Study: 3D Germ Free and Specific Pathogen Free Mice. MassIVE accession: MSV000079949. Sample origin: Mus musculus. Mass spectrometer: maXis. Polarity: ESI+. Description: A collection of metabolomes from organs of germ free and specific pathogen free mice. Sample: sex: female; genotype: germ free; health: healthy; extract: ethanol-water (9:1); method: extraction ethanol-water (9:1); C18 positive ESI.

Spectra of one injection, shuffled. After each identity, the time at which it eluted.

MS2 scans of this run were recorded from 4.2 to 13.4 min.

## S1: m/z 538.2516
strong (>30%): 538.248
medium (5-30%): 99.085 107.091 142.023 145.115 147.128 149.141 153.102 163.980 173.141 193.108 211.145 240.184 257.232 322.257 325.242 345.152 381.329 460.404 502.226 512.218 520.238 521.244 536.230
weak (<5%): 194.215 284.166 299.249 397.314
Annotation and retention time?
Formula C27H33FN7O2P ([M+H]+), rings plus double bonds: 15. No structure assigned. RT 5.2 min.
Annotated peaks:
  284.166 C14H25N2O2P+•
  538.248 precursor

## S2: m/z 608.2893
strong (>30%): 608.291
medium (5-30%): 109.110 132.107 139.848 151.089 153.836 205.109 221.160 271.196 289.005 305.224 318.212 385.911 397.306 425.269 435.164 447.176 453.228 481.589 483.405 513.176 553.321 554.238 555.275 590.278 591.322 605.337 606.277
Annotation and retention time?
Level 4: C31H39FN7O3P | [M+H]+. RT 5.4 min.
Annotated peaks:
  397.306 C23H37N6+
  608.291 precursor

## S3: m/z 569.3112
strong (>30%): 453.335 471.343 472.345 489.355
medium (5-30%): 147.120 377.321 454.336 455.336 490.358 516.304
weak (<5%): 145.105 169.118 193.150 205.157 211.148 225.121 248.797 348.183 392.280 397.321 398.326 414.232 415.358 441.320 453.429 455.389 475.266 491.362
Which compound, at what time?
Ion C28H50NaO8S+, likely [M+Na]+ of C28H50O8S; structure open. Class: Steroids and steroid derivatives. RT 5.5 min.
Annotated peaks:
  147.120 C8H19S+
  453.335 C25H50NaO3S+
  471.343 C28H48NaO4+ loss of H2O4S
  489.355 C28H50NaO5+ loss of SO3

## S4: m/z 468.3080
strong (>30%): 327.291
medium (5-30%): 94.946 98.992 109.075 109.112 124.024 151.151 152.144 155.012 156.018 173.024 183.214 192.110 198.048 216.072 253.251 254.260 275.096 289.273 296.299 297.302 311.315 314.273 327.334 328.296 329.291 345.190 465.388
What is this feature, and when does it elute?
lysophosphatidylethanolamine; LPE 17:0; C22H46NO7P; [M+H]+. Branching and the place of the chain on the backbone are not determined. RT 7.1 min.
Annotated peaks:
  152.144 C10H18N+
  253.251 C17H33O+
  289.273 C17H37O3+
  327.291 C20H39O3+

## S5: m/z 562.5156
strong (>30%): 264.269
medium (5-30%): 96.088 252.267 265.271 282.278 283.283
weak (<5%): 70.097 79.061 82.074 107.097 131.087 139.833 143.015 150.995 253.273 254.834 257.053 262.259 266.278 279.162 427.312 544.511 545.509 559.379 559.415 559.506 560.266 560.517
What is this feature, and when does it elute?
Cer 18:1;O2/18:2, C36H67NO3, [M+H]+; ceramide by its class-specific fragments. Double-bond positions are not determined. RT 11.8 min.
Annotated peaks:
  264.269 C18H34N+
  282.278 C18H36NO+
  544.511 C36H66NO2+ loss of H2O

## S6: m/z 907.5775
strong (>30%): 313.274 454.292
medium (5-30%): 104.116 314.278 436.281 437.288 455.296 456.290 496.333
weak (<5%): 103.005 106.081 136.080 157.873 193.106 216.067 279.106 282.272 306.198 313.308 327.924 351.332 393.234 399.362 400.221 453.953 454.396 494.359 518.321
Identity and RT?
Composition C42H89N2O14P2+; not identified further. Class: Glycerophospholipids. RT 6.8 min.
Annotated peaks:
  313.274 C19H37O3+
  399.362 C28H47O+
  436.281 C21H43NO6P+
  494.359 C25H53NO6P+

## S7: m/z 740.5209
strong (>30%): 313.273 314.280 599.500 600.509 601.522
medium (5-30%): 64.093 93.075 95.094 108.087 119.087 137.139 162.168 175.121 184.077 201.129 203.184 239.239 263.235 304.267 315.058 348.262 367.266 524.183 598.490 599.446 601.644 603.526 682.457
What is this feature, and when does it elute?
Composition C41H75NO8P+; not identified further. Class: Glycerophospholipids. RT 9.7 min.
Annotated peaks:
  313.273 C19H37O3+
  599.446 C34H64O6P+
  599.500 C39H67O4+
  600.509 C35H71NO4P+
  601.522 C39H69O4+
  682.457 C38H67O8P+•

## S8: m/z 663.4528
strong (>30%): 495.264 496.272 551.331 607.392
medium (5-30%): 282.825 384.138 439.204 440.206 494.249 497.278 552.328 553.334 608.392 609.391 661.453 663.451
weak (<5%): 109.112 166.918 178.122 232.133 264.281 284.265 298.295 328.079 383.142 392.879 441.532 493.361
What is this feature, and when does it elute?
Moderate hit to Tris(2,4-di-tert-butylphenyl)phosphate, CC(C)(C)c1ccc(OP(=O)(Oc2ccc(C(C)(C)C)cc2C(C)(C)C)Oc2ccc(C(C)(C)C)cc2C(C)(C)C)c(C(C)(C)C)c1; C42H63O4P as [M+H]+. The formula is firmer than the structure. (Organic acids and derivatives / Organic phosphoric acids and derivatives). RT 10.1 min.
Annotated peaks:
  383.142 C22H24O4P+
  439.204 C26H32O4P+
  495.264 C30H40O4P+
  496.272 C30H41O4P+•
  497.278 C30H42O4P+
  551.331 C34H48O4P+
  607.392 C38H56O4P+ loss of C4H8
  663.451 precursor

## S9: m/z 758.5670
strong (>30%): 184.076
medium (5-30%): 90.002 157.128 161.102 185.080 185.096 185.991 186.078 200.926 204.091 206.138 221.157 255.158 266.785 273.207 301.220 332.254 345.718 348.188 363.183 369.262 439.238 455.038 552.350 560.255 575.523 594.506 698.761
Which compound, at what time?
Ion C42H81NO8P+, likely [M+H]+ of C42H80NO8P; structure open. Class: Glycerophospholipids. RT 11.4 min.
Annotated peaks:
  184.076 C12H10NO+
  185.096 C13H13O+
  206.138 C9H20NO4+
  255.158 C14H23O4+
  273.207 C15H29O4+
  369.262 C21H37O5+
  594.506 C36H68NO5+
